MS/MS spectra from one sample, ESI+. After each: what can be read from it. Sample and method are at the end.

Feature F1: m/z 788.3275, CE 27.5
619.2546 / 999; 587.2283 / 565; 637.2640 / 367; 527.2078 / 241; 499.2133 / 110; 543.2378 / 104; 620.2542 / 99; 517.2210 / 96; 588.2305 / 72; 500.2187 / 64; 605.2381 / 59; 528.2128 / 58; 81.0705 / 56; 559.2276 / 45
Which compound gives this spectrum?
Unassigned.

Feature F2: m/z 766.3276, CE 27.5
371.1484 / 999 "C21H23O6+"; 339.1222 / 525 "C20H19O5+"; 359.1487 / 193 "C20H23O6+"; 177.0909 / 144 "C11H13O2+"; 311.1272 / 93 "C19H19O4+"; 265.0855 / 91 "C17H13O3+"; 193.0858 / 83 "C11H13O3+"; 313.1065 / 83 "C18H17O5+"; 293.1169 / 76 "C19H17O3+"; 249.0905 / 73 "C17H13O2+"; 167.0706 / 68 "C9H11O3+"; 266.0941 / 65; 252.0773 / 57; 296.1034 / 57
What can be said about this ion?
C37H52NO16+; most likely C37H48O16 as [M+NH4]+. No structure assigned.

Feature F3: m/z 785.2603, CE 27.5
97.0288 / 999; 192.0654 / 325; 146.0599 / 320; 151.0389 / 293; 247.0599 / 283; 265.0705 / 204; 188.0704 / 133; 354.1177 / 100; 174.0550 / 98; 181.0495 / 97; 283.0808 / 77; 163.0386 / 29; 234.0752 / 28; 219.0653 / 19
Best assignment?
Not annotated.

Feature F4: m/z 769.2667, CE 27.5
769.2658 / 999 "C37H46NaO16+ precursor"; 167.0698 / 22 "C9H11O3+"; 572.1831 / 22; 557.1637 / 18; 571.1786 / 17 "C27H32NaO12+"; 137.0596 / 12 "C8H9O2+"; 410.1317 / 12 "C30H18O2+•"; 553.1683 / 10 "C27H30NaO11+"; 168.0741 / 9; 337.0905 / 9 "C14H18NaO8+"; 543.1865 / 9; 607.2101 / 9; 419.1322 / 8; 175.0370 / 7 "C8H8NaO3+"
Annotation?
C37H46NaO16+; most likely C37H46O16 as [M+Na]+. No structure assigned.
Structure candidates for C37H46O16 [M+Na]+, most likely first: COc1cc(C(O)C(CO)Oc2c(OC)cc(C3Oc4c(OC)cc(C=CCO)cc4C3COC3OC(CO)C(O)C(O)C3O)cc2OC)ccc1O, p=9%; COc1cc(C(O)C(CO)Oc2c(OC)cc(C3OCC4C(c5ccc(OC6OC(CO)C(O)C(O)C6O)c(OC)c5)OCC34)cc2OC)ccc1O (in silico), p=3%; not listed, p=88%

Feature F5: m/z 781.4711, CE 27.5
85.0289 / 999 "C4H5O2+"; 437.3409 / 495 "C30H45O2+"; 71.0498 / 305 "C4H7O+"; 129.0544 / 301 "C6H9O3+"; 189.1634 / 280 "C14H21+"; 95.0858 / 274 "C7H11+"; 203.1790 / 256 "C15H23+"; 119.0856 / 194 "C9H11+"; 81.0704 / 187 "C6H9+"; 455.3514 / 186 "C30H47O3+"; 133.1011 / 179 "C10H13+"; 409.3447 / 178; 109.1013 / 176 "C8H13+"; 201.1635 / 174 "C15H21+"
What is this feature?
C42H69O13+; most likely C42H68O13 as [M+H]+. No structure assigned.

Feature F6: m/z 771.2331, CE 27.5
301.0701 / 999 "C16H13O6+"; 286.0466 / 289 "C15H10O6+•"; 463.1227 / 279 "C22H23O11+"; 85.0289 / 104 "C4H5O2+"; 258.0519 / 69; 302.0734 / 32; 71.0498 / 27 "C4H7O+"; 145.0493 / 21 "C6H9O4+"; 69.0342 / 20 "C4H5O+"; 97.0288 / 20 "C5H5O2+"; 127.0391 / 15 "C6H7O3+"; 609.1808 / 13; 129.0543 / 12 "C6H9O3+"; 287.0512 / 12
Best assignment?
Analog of Complanatoside b (COc1cc(O)c2c(=O)c(OC3OC(CO)C(O)C(O)C3OC3OCC(O)(CO)C3O)c(-c3ccc(OC4OC(CO)C(O)C(O)C4O)cc3)oc2c1); mass difference +14.0157, +CH2. 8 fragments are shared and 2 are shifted. Likely C34H42O20, observed as [M+H]+. Probably one more CH2 (methylated form or homolog); the site is not known. The scaffold is a hypothesis. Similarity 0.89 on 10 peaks.

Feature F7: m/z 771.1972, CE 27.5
287.0546 / 999 "C15H11O6+"; 85.0290 / 56 "C4H5O2+"; 433.1121 / 33; 288.0580 / 32; 153.0181 / 29; 121.0285 / 20; 165.0182 / 16; 145.0493 / 11; 113.0236 / 10
What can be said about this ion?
C33H39O21+; most likely C33H38O21 as [M+H]+. No structure assigned. Class: Flavonoids.

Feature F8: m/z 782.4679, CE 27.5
439.3568 / 999 "C30H47O2+"; 95.0860 / 524 "C7H11+"; 191.1794 / 496 "C14H23+"; 201.1638 / 396 "C15H21+"; 203.1793 / 363 "C15H23+"; 205.1951 / 346 "C15H25+"; 109.1015 / 344 "C8H13+"; 121.1014 / 324 "C9H13+"; 107.0858 / 307 "C8H11+"; 189.1637 / 302 "C14H21+"; 81.0705 / 289 "C6H9+"; 149.1326 / 279 "C11H17+"; 247.1692 / 278 "C16H23O2+"; 135.1169 / 242 "C10H15+"
What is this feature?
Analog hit: Zingibroside R1 | CC1(C)CCC2(C(=O)O)CCC3(C)C(=CCC4C5(C)CCC(OC6OC(C(=O)O)C(O)C(O)C6OC6OC(CO)C(O)C(O)C6O)C(C)(C)C5CCC43C)C2C1 | [M+NH4]+ | delta -30.0106 | -CH2O. 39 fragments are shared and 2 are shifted. Formula C41H64O13, [M+NH4]+.

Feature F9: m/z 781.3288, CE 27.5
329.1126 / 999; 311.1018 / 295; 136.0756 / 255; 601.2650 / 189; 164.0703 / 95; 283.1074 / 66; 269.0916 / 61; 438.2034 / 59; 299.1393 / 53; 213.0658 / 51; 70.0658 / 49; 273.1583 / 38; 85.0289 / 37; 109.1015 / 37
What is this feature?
No confident match or formula.

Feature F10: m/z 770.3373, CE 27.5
137.0596 / 999 "C8H9O2+"; 161.0594 / 624 "C10H9O2+"; 329.1383 / 399 "C19H21O5+"; 355.1541 / 288 "C21H23O5+"; 151.0750 / 285 "C9H11O2+"; 297.1116 / 266 "C18H17O4+"; 189.0907 / 242 "C12H13O2+"; 175.0750 / 239 "C11H11O2+"; 207.1015 / 229 "C12H15O3+"; 91.0548 / 193 "C7H7+"; 341.1373 / 175 "C20H21O5+"; 219.1014 / 169 "C13H15O3+"; 149.0595 / 162 "C9H9O2+"; 253.0854 / 152 "C16H13O3+"
What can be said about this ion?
C40H52NO14+; most likely C40H48O14 as [M+NH4]+. No structure assigned.
Structure candidates for C40H48O14 [M+NH4]+, most likely first: COc1cc(C(O)C(CO)Oc2ccc(C(O)C(CO)Oc3ccc(C4Oc5c(OC)cc(CCCO)cc5C4CO)cc3OC)cc2OC)ccc1O (in silico), p=12%; not listed, p=88%

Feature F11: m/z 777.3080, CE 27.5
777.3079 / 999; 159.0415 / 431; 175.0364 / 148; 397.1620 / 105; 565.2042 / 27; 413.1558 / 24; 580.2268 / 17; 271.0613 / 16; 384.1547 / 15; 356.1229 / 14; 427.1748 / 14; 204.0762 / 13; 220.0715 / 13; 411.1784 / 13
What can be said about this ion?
No annotation.

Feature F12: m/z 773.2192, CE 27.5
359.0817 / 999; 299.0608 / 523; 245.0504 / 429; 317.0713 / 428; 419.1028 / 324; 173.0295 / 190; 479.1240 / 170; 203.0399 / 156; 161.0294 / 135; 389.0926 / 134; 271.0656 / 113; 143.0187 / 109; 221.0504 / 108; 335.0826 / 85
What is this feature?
No confident match or formula.

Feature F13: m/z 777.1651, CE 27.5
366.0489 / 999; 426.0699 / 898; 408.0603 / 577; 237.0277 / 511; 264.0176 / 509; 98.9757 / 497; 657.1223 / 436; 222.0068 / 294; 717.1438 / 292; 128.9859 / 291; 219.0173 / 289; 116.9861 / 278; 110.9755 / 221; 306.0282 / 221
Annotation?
No confident match or formula.

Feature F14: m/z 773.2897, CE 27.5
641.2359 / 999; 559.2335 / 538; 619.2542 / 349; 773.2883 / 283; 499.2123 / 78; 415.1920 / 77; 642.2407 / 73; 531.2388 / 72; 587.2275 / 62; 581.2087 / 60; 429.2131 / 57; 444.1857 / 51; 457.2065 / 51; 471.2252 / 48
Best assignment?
Not annotated.

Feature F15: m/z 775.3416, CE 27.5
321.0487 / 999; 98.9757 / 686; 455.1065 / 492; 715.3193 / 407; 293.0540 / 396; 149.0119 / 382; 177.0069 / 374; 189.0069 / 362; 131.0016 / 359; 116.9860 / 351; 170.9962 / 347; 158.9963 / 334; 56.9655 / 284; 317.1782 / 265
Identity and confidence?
Not annotated.

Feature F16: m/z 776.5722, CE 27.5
89.0602 / 999 "C4H9O2+"; 133.0859 / 505 "C6H13O3+"; 57.0707 / 340 "C4H9+"; 71.0862 / 276 "C5H11+"; 177.1118 / 190 "C8H17O4+"; 85.1016 / 155 "C6H13+"; 73.0654 / 128 "C4H9O+"; 87.0447 / 114 "C4H7O2+"; 117.0913 / 96 "C6H13O2+"; 257.2473 / 57 "C16H33O2+"; 221.1389 / 54 "C10H21O5+"; 301.2734 / 52 "C18H37O3+"; 69.0705 / 40 "C5H9+"; 55.0550 / 32
Annotation?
C38H82NO14+; most likely C38H78O14 as [M+NH4]+. No structure assigned. Class: Organooxygen compounds.
Structure candidates for C38H78O14 [M+NH4]+, most likely first: CCCCCCCCCCCCOCCOCCOCCOCCOCCOCCOCCOCCOCCOCCOCCOCCOCCO, p=47%; not listed, p=53%

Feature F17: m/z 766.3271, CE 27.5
371.1484 / 999 "C21H23O6+"; 339.1225 / 527 "C20H19O5+"; 359.1484 / 162 "C20H23O6+"; 177.0908 / 132 "C11H13O2+"; 265.0854 / 103 "C17H13O3+"; 313.1062 / 88 "C18H17O5+"; 311.1278 / 83 "C19H19O4+"; 249.0905 / 82 "C17H13O2+"; 167.0701 / 79 "C9H11O3+"; 193.0858 / 79 "C11H13O3+"; 293.1171 / 69 "C19H17O3+"; 252.0783 / 66; 321.1116 / 66 "C20H17O4+"; 280.0722 / 63
Annotation?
C37H52NO16+; most likely C37H48O16 as [M+NH4]+. No structure assigned. Class: 2-arylbenzofuran flavonoids.

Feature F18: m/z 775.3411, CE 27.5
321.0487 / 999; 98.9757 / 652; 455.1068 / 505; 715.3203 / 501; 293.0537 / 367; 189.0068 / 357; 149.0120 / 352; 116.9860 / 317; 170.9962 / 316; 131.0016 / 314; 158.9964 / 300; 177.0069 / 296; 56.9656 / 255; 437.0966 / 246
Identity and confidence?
Unknown.

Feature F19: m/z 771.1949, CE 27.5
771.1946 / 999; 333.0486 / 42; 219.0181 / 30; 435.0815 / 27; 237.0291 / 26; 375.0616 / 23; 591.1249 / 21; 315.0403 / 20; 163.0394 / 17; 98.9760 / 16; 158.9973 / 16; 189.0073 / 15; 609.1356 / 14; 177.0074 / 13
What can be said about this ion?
No confident match or formula.

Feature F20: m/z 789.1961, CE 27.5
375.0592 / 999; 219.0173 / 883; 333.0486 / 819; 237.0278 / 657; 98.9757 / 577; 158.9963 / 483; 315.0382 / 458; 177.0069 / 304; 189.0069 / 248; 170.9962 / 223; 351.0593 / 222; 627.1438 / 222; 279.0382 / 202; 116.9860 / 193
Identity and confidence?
Not annotated.

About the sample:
Study organism: Clematis chinensis
Mass spectrometer: Q Exactive
Data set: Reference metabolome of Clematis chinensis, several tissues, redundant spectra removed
